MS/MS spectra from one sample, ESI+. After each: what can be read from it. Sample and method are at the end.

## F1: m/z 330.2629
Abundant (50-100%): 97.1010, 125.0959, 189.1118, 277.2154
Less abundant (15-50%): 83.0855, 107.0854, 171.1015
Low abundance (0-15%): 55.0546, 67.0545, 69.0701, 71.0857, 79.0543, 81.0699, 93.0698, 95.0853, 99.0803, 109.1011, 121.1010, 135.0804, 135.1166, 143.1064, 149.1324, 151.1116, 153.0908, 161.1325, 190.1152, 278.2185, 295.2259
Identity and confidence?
Likely formula C18H32O4 ([M+NH4]+, ion C18H36NO4+). Class: Fatty Acyls. RT = 5.3 min.
Annotated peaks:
  m/z 295.2259 C18H31O3+ (loss of H2O + NH3)
  m/z 277.2154 C18H29O2+ (loss of 2 H2O + NH3)
  m/z 189.1118 C9H17O4+
  m/z 171.1015 C9H15O3+
  m/z 161.1325 C12H17+
  m/z 153.0908 C9H13O2+
  m/z 151.1116 C10H15O+
  m/z 149.1324 C11H17+
  m/z 143.1064 C8H15O2+
  m/z 135.1166 C10H15+
  m/z 135.0804 C9H11O+
  m/z 125.0959 C8H13O+
  m/z 121.1010 C9H13+
  m/z 109.1011 C8H13+
  m/z 107.0854 C8H11+
  m/z 99.0803 C6H11O+
  m/z 97.1010 C7H13+
  m/z 95.0853 C7H11+
  m/z 93.0698 C7H9+
  m/z 83.0855 C6H11+
  m/z 81.0699 C6H9+
  m/z 79.0543 C6H7+
  m/z 71.0857 C5H11+
  m/z 69.0701 C5H9+
  m/z 67.0545 C5H7+
  m/z 55.0546 C4H7+

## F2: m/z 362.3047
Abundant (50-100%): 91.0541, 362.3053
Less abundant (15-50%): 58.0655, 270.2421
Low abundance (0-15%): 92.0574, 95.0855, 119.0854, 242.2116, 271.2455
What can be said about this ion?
The ion is C23H40NO2+. RT = 5.4 min.
Annotated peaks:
  m/z 362.3053 C23H40NO2+ (precursor)
  m/z 270.2421 C16H32NO2+ (loss of C7H8)
  m/z 119.0854 C9H11+
  m/z 91.0541 C7H7+
  m/z 58.0655 C3H8N+

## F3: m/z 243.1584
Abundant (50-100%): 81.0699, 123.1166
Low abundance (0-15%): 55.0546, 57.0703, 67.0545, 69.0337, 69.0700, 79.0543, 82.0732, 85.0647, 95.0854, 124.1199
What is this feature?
Likely formula C13H22O4 ([M+H]+, ion C13H23O4+). RT = 5.3 min.
Annotated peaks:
  m/z 123.1166 C9H15+
  m/z 95.0854 C7H11+
  m/z 81.0699 C6H9+
  m/z 67.0545 C5H7+

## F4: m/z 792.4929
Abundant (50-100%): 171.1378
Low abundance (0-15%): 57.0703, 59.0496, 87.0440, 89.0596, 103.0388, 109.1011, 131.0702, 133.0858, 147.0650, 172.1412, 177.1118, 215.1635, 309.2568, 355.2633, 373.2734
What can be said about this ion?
Likely formula C36H70O17 ([M+NH4]+, ion C36H74NO17+). Class: Carboxylic acids and derivatives. RT = 5.4 min.
Annotated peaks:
  m/z 171.1378 C10H19O2+
  m/z 103.0388 C4H7O3+
  m/z 89.0596 C4H9O2+
  m/z 87.0440 C4H7O2+

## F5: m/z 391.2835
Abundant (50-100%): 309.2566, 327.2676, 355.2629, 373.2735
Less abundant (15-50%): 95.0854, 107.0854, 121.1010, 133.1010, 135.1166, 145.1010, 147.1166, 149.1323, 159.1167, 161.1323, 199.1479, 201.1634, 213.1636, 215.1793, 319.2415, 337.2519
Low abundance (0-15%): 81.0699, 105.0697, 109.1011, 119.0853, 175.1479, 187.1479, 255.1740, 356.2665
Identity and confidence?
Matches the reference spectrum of 12-Ketolithocholic acid. Formula C24H38O4, ion [M+H]+, structure CC(CCC(=O)O)C1CCC2C3CCC4CC(O)CCC4(C)C3CC(=O)C12C. RT = 5.2 min.
Annotated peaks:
  m/z 373.2735 C24H37O3+ (loss of H2O)
  m/z 355.2629 C24H35O2+ (loss of 2 H2O)
  m/z 337.2519 C24H33O+ (loss of 3 H2O)
  m/z 327.2676 C23H35O+ (loss of CH2O2 + H2O)
  m/z 319.2415 C24H31+ (loss of H8O4)
  m/z 309.2566 C23H33+ (loss of CH6O4)
  m/z 215.1793 C16H23+
  m/z 213.1636 C16H21+
  m/z 201.1634 C15H21+
  m/z 199.1479 C15H19+
  m/z 187.1479 C14H19+
  m/z 175.1479 C13H19+
  m/z 161.1323 C12H17+
  m/z 159.1167 C12H15+
  m/z 149.1323 C11H17+
  m/z 147.1166 C11H15+
  m/z 145.1010 C11H13+
  m/z 135.1166 C10H15+
  m/z 121.1010 C9H13+
  m/z 119.0853 C9H11+
  m/z 109.1011 C8H13+
  m/z 107.0854 C8H11+
  m/z 105.0697 C8H9+
  m/z 95.0854 C7H11+

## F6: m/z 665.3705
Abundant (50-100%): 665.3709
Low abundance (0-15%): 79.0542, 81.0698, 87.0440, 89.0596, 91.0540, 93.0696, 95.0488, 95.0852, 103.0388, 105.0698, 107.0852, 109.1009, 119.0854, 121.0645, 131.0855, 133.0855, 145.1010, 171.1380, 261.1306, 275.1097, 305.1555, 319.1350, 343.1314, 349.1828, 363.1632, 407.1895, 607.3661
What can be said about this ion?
Likely formula C30H58O14 ([M+Na]+, ion C30H58NaO14+). RT = 5.3 min.
Candidates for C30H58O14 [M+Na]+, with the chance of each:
  CCCCCCCC(=O)OCCOCCOCCOCCOCCOCCOCCOCCOCCOCCOCC(=O)O, p=32%
  CCCCC(CC)C(=O)OCCOCCOCCOCCOCCOCCOCCOCCOCCOCCOCC(=O)O, p=10%
  something else, p=58%
Annotated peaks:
  m/z 665.3709 C30H58NaO14+ (precursor)
  m/z 349.1828 C14H30NaO8+
  m/z 319.1350 C12H24NaO8+
  m/z 305.1555 C12H26NaO7+
  m/z 275.1097 C10H20NaO7+
  m/z 261.1306 C10H22NaO6+
  m/z 171.1380 C10H19O2+
  m/z 145.1010 C11H13+
  m/z 131.0855 C10H11+
  m/z 121.0645 C8H9O+
  m/z 119.0854 C9H11+
  m/z 109.1009 C8H13+
  m/z 107.0852 C8H11+
  m/z 105.0698 C8H9+
  m/z 103.0388 C4H7O3+
  m/z 95.0852 C7H11+
  m/z 95.0488 C6H7O+
  m/z 93.0696 C7H9+
  m/z 91.0540 C7H7+
  m/z 89.0596 C4H9O2+
  m/z 87.0440 C4H7O2+
  m/z 81.0698 C6H9+
  m/z 79.0542 C6H7+

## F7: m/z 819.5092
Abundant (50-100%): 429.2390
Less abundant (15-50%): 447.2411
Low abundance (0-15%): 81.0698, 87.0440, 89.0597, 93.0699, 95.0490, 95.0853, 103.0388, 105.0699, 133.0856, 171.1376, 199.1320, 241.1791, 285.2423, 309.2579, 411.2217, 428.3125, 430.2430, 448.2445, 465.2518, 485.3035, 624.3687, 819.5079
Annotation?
Unassigned. RT = 5.4 min

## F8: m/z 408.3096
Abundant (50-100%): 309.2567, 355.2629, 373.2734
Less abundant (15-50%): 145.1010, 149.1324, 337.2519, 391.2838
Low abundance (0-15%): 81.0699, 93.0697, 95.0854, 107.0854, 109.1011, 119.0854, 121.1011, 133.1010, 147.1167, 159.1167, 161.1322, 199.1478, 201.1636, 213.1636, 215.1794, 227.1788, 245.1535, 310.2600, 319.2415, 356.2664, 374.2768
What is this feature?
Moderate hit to 12-Ketolithocholic acid, CC(CCC(=O)O)C1CCC2C3CCC4CC(O)CCC4(C)C3CC(=O)C12C; C24H38O4 as [M+NH4]+. The formula is firmer than the structure. RT = 5.4 min.
Annotated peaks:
  m/z 391.2838 C24H39O4+ (loss of NH3)
  m/z 373.2734 C24H37O3+ (loss of H2O + NH3)
  m/z 355.2629 C24H35O2+ (loss of 2 H2O + NH3)
  m/z 337.2519 C24H33O+ (loss of H9NO3)
  m/z 309.2567 C23H33+ (loss of CH9NO4)
  m/z 215.1794 C16H23+
  m/z 213.1636 C16H21+
  m/z 201.1636 C15H21+
  m/z 199.1478 C15H19+
  m/z 161.1322 C12H17+
  m/z 159.1167 C12H15+
  m/z 149.1324 C11H17+
  m/z 147.1167 C11H15+
  m/z 145.1010 C11H13+
  m/z 121.1011 C9H13+
  m/z 119.0854 C9H11+
  m/z 109.1011 C8H13+
  m/z 107.0854 C8H11+
  m/z 95.0854 C7H11+
  m/z 93.0697 C7H9+
  m/z 81.0699 C6H9+

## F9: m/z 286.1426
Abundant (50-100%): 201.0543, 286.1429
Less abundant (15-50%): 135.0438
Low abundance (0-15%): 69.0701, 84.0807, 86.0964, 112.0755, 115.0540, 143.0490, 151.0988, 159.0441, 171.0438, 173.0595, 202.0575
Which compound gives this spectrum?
Neutral formula C17H19NO3 ([M+H]+); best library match Piperine, SMILES O=C(C=CC=Cc1ccc2c(c1)OCO2)N1CCCCC1. (Alkaloids and derivatives). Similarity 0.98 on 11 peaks. RT = 5.3 min.
Annotated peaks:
  m/z 286.1429 C17H20NO3+ (precursor)
  m/z 201.0543 C12H9O3+ (*C(=O)C=CC=Cc1ccc2c(c1)OCO2)
  m/z 173.0595 C11H9O2+ (*C=CC=Cc1ccc2c(c1)OCO2)
  m/z 171.0438 C11H7O2+
  m/z 159.0441 C10H7O2+
  m/z 143.0490 C10H7O+
  m/z 135.0438 C8H7O2+
  m/z 115.0540 C9H7+
  m/z 112.0755 C6H10NO+ (*C(=O)N1CCCCC1)
  m/z 86.0964 C5H12N+ (*N1CCCCC1)
  m/z 84.0807 C5H10N+ tetrahydropyridinium (piperidine type)

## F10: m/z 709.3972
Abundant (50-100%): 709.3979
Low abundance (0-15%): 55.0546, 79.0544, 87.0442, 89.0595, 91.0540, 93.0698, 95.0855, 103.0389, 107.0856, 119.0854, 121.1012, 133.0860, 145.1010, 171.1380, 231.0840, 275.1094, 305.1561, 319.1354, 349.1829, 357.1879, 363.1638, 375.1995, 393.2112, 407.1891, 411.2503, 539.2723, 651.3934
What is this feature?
Likely formula C32H62O15 ([M+Na]+, ion C32H62NaO15+). Class: Carboxylic acids and derivatives. Another ion of the same compound would help confirm this. RT = 5.3 min.
Annotated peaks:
  m/z 709.3979 C32H62NaO15+ (precursor)
  m/z 539.2723 C24H43O13+
  m/z 357.1879 C16H30NaO7+
  m/z 349.1829 C14H30NaO8+
  m/z 319.1354 C12H24NaO8+
  m/z 305.1561 C12H26NaO7+
  m/z 275.1094 C10H20NaO7+
  m/z 231.0840 C8H16NaO6+
  m/z 171.1380 C10H19O2+
  m/z 145.1010 C11H13+
  m/z 121.1012 C9H13+
  m/z 119.0854 C9H11+
  m/z 107.0856 C8H11+
  m/z 103.0389 C4H7O3+
  m/z 95.0855 C7H11+
  m/z 93.0698 C7H9+
  m/z 91.0540 C7H7+
  m/z 89.0595 C4H9O2+
  m/z 87.0442 C4H7O2+
  m/z 79.0544 C6H7+
  m/z 55.0546 C4H7+

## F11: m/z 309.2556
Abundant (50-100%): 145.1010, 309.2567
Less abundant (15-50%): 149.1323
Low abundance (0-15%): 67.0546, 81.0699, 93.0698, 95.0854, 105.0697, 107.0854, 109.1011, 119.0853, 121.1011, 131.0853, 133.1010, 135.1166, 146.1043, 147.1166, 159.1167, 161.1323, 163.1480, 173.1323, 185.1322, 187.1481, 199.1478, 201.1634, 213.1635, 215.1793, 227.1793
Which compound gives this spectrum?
The ion is C23H33+. May be an in-source fragment. RT = 5.4 min.
Annotated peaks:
  m/z 309.2567 C23H33+ (precursor)
  m/z 227.1793 C17H23+ (loss of C6H10)
  m/z 215.1793 C16H23+ (loss of C7H10)
  m/z 213.1635 C16H21+ (loss of C7H12)
  m/z 201.1634 C15H21+
  m/z 199.1478 C15H19+
  m/z 187.1481 C14H19+
  m/z 173.1323 C13H17+
  m/z 163.1480 C12H19+
  m/z 161.1323 C12H17+
  m/z 159.1167 C12H15+
  m/z 149.1323 C11H17+
  m/z 147.1166 C11H15+
  m/z 145.1010 C11H13+
  m/z 135.1166 C10H15+
  m/z 121.1011 C9H13+
  m/z 119.0853 C9H11+
  m/z 109.1011 C8H13+
  m/z 107.0854 C8H11+
  m/z 105.0697 C8H9+
  m/z 95.0854 C7H11+
  m/z 93.0698 C7H9+
  m/z 81.0699 C6H9+

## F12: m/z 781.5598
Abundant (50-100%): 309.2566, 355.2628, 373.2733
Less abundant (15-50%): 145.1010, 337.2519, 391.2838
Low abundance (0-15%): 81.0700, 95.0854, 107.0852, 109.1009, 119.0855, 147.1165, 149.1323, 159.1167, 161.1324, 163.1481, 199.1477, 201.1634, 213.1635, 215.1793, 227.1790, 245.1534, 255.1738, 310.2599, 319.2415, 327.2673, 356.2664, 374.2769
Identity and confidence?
The ion is C48H77O8+. Class: Steroids and steroid derivatives. RT = 5.4 min.
Annotated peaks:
  m/z 391.2838 C24H39O4+
  m/z 373.2733 C24H37O3+
  m/z 355.2628 C24H35O2+
  m/z 337.2519 C24H33O+
  m/z 327.2673 C23H35O+
  m/z 319.2415 C24H31+
  m/z 309.2566 C23H33+
  m/z 245.1534 C16H21O2+
  m/z 227.1790 C17H23+
  m/z 215.1793 C16H23+
  m/z 213.1635 C16H21+
  m/z 201.1634 C15H21+
  m/z 199.1477 C15H19+
  m/z 149.1323 C11H17+
  m/z 147.1165 C11H15+
  m/z 145.1010 C11H13+

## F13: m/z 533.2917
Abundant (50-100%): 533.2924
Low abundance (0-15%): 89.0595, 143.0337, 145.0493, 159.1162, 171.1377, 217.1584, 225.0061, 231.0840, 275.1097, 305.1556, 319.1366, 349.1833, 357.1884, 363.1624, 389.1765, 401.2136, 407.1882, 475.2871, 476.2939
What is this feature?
Likely formula C24H46O11 ([M+Na]+, ion C24H46NaO11+). RT = 5.3 min.
Candidates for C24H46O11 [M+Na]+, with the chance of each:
  CCCCCCCC(=O)OCCOCCOCCOCCOCCOCCOCCOCC(=O)O, p=42%
  CCCCC(CC)C(=O)OCCOCCOCCOCCOCCOCCOCCOCC(=O)O, p=28%
  something else, p=30%
Annotated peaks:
  m/z 533.2924 C24H46NaO11+ (precursor)
  m/z 407.1882 C16H32NaO10+
  m/z 401.2136 C18H34NaO8+
  m/z 389.1765 C16H30NaO9+
  m/z 363.1624 C14H28NaO9+
  m/z 357.1884 C16H30NaO7+
  m/z 349.1833 C14H30NaO8+
  m/z 319.1366 C12H24NaO8+
  m/z 305.1556 C12H26NaO7+
  m/z 275.1097 C10H20NaO7+
  m/z 231.0840 C8H16NaO6+
  m/z 217.1584 C15H21O+
  m/z 171.1377 C10H19O2+
  m/z 159.1162 C12H15+
  m/z 145.0493 C6H9O4+
  m/z 143.0337 C6H7O4+
  m/z 89.0595 C4H9O2+

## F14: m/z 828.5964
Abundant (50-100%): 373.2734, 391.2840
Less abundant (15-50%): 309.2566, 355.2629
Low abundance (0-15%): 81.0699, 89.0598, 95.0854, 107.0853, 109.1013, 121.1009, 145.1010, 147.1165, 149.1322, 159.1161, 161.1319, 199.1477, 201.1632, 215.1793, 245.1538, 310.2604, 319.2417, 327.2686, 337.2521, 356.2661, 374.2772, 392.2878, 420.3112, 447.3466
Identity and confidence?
No annotation. RT = 5.4 min

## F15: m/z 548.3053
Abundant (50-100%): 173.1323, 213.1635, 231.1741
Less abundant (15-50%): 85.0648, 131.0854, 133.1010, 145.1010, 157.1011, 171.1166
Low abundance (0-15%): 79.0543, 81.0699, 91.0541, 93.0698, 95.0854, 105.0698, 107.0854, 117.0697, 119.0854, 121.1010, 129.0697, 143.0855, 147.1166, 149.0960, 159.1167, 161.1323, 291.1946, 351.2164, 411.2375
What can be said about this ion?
Likely formula C26H42O11 ([M+NH4]+, ion C26H46NO11+). RT = 5.4 min.
Annotated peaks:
  m/z 411.2375 C22H35O7+
  m/z 351.2164 C20H31O5+
  m/z 291.1946 C18H27O3+
  m/z 231.1741 C16H23O+
  m/z 213.1635 C16H21+
  m/z 173.1323 C13H17+
  m/z 171.1166 C13H15+
  m/z 161.1323 C12H17+
  m/z 159.1167 C12H15+
  m/z 157.1011 C12H13+
  m/z 149.0960 C10H13O+
  m/z 147.1166 C11H15+
  m/z 145.1010 C11H13+
  m/z 143.0855 C11H11+
  m/z 131.0854 C10H11+
  m/z 129.0697 C10H9+
  m/z 121.1010 C9H13+
  m/z 119.0854 C9H11+
  m/z 117.0697 C9H9+
  m/z 107.0854 C8H11+
  m/z 105.0698 C8H9+
  m/z 95.0854 C7H11+
  m/z 93.0698 C7H9+
  m/z 91.0541 C7H7+
  m/z 85.0648 C5H9O+
  m/z 81.0699 C6H9+
  m/z 79.0543 C6H7+

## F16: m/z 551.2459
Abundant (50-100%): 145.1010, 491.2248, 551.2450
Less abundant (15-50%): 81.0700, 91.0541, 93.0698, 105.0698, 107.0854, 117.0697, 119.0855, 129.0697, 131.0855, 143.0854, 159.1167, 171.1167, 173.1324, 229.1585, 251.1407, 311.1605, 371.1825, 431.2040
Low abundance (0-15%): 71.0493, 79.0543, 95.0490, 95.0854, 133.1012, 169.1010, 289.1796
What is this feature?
Likely formula C26H40O11 ([M+Na]+, ion C26H40NaO11+). RT = 5.3 min.
Annotated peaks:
  m/z 551.2450 C26H40NaO11+ (precursor)
  m/z 491.2248 C24H36NaO9+ (loss of C2H4O2)
  m/z 371.1825 C20H28NaO5+
  m/z 311.1605 C18H24NaO3+
  m/z 289.1796 C18H25O3+
  m/z 251.1407 C16H20NaO+
  m/z 229.1585 C16H21O+
  m/z 173.1324 C13H17+
  m/z 171.1167 C13H15+
  m/z 169.1010 C13H13+
  m/z 159.1167 C12H15+
  m/z 145.1010 C11H13+
  m/z 143.0854 C11H11+
  m/z 131.0855 C10H11+
  m/z 129.0697 C10H9+
  m/z 119.0855 C9H11+
  m/z 117.0697 C9H9+
  m/z 107.0854 C8H11+
  m/z 105.0698 C8H9+
  m/z 95.0854 C7H11+
  m/z 95.0490 C6H7O+
  m/z 93.0698 C7H9+
  m/z 91.0541 C7H7+
  m/z 81.0700 C6H9+
  m/z 79.0543 C6H7+
  m/z 71.0493 C4H7O+

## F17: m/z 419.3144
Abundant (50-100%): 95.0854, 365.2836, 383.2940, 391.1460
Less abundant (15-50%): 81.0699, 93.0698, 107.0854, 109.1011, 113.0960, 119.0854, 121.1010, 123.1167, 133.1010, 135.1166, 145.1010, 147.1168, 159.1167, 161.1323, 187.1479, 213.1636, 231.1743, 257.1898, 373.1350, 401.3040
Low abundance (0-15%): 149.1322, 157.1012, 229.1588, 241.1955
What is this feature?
The ion is C26H43O4+. Class: Steroids and steroid derivatives. RT = 5.2 min.
Annotated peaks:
  m/z 401.3040 C26H41O3+ (loss of H2O)
  m/z 383.2940 C26H39O2+ (loss of 2 H2O)
  m/z 365.2836 C26H37O+ (loss of 3 H2O)
  m/z 257.1898 C18H25O+
  m/z 241.1955 C18H25+
  m/z 231.1743 C16H23O+
  m/z 229.1588 C16H21O+
  m/z 213.1636 C16H21+
  m/z 187.1479 C14H19+
  m/z 161.1323 C12H17+
  m/z 159.1167 C12H15+
  m/z 157.1012 C12H13+
  m/z 149.1322 C11H17+
  m/z 147.1168 C11H15+
  m/z 145.1010 C11H13+
  m/z 135.1166 C10H15+
  m/z 123.1167 C9H15+
  m/z 121.1010 C9H13+
  m/z 119.0854 C9H11+
  m/z 113.0960 C7H13O+
  m/z 109.1011 C8H13+
  m/z 107.0854 C8H11+
  m/z 95.0854 C7H11+
  m/z 93.0698 C7H9+
  m/z 81.0699 C6H9+

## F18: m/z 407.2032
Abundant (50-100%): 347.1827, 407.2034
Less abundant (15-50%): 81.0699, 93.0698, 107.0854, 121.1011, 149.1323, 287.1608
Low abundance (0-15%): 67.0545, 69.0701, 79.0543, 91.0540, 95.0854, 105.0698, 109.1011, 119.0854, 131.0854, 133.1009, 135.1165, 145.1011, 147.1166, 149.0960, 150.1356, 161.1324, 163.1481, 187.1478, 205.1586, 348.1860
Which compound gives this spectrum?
Likely formula C20H32O7 ([M+Na]+, ion C20H32NaO7+). RT = 5.3 min.
Annotated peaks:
  m/z 407.2034 C20H32NaO7+ (precursor)
  m/z 347.1827 C18H28NaO5+ (loss of C2H4O2)
  m/z 287.1608 C16H24NaO3+
  m/z 205.1586 C14H21O+
  m/z 187.1478 C14H19+
  m/z 163.1481 C12H19+
  m/z 161.1324 C12H17+
  m/z 149.1323 C11H17+
  m/z 149.0960 C10H13O+
  m/z 147.1166 C11H15+
  m/z 145.1011 C11H13+
  m/z 135.1165 C10H15+
  m/z 131.0854 C10H11+
  m/z 121.1011 C9H13+
  m/z 119.0854 C9H11+
  m/z 109.1011 C8H13+
  m/z 107.0854 C8H11+
  m/z 105.0698 C8H9+
  m/z 95.0854 C7H11+
  m/z 93.0698 C7H9+
  m/z 91.0540 C7H7+
  m/z 81.0699 C6H9+
  m/z 79.0543 C6H7+
  m/z 69.0701 C5H9+
  m/z 67.0545 C5H7+

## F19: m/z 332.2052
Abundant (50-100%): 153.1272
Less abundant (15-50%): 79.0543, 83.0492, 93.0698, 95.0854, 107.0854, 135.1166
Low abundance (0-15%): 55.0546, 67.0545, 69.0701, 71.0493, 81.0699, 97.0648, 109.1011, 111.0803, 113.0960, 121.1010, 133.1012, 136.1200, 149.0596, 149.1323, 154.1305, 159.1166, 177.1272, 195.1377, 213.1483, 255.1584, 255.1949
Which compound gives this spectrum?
Likely formula C16H26O6 ([M+NH4]+, ion C16H30NO6+). RT = 5.4 min.
Annotated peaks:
  m/z 255.1584 C14H23O4+ (loss of C2H7NO2)
  m/z 213.1483 C12H21O3+
  m/z 195.1377 C12H19O2+
  m/z 177.1272 C12H17O+
  m/z 153.1272 C10H17O+
  m/z 149.0596 C9H9O2+
  m/z 135.1166 C10H15+
  m/z 107.0854 C8H11+
  m/z 97.0648 C6H9O+
  m/z 95.0854 C7H11+
  m/z 93.0698 C7H9+
  m/z 83.0492 C5H7O+
  m/z 81.0699 C6H9+
  m/z 79.0543 C6H7+
  m/z 71.0493 C4H7O+
  m/z 69.0701 C5H9+
  m/z 67.0545 C5H7+

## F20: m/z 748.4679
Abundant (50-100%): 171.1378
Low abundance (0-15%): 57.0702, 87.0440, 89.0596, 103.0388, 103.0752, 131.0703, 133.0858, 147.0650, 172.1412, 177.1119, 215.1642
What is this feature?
Likely formula C34H66O16 ([M+NH4]+, ion C34H70NO16+). Class: Carboxylic acids and derivatives. RT = 5.4 min.
Candidates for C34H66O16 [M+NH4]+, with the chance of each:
  CCCCCCCC(=O)OCCOCCOCCOCCOCCOCCOCCOCCOCCOCCOCCOCCOCC(=O)O, p=46%
  something else, p=54%
Annotated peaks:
  m/z 171.1378 C10H19O2+
  m/z 103.0388 C4H7O3+
  m/z 89.0596 C4H9O2+
  m/z 87.0440 C4H7O2+

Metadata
Organism or sample type: Homo sapiens
Instrument: Q Exactive
Study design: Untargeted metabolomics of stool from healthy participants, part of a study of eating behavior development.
Material: stool
Extract: ethanol-water (9:1)
Method: C18 RP-UHPLC, Q Exactive, positive mode
Clinical group: healthy
Study: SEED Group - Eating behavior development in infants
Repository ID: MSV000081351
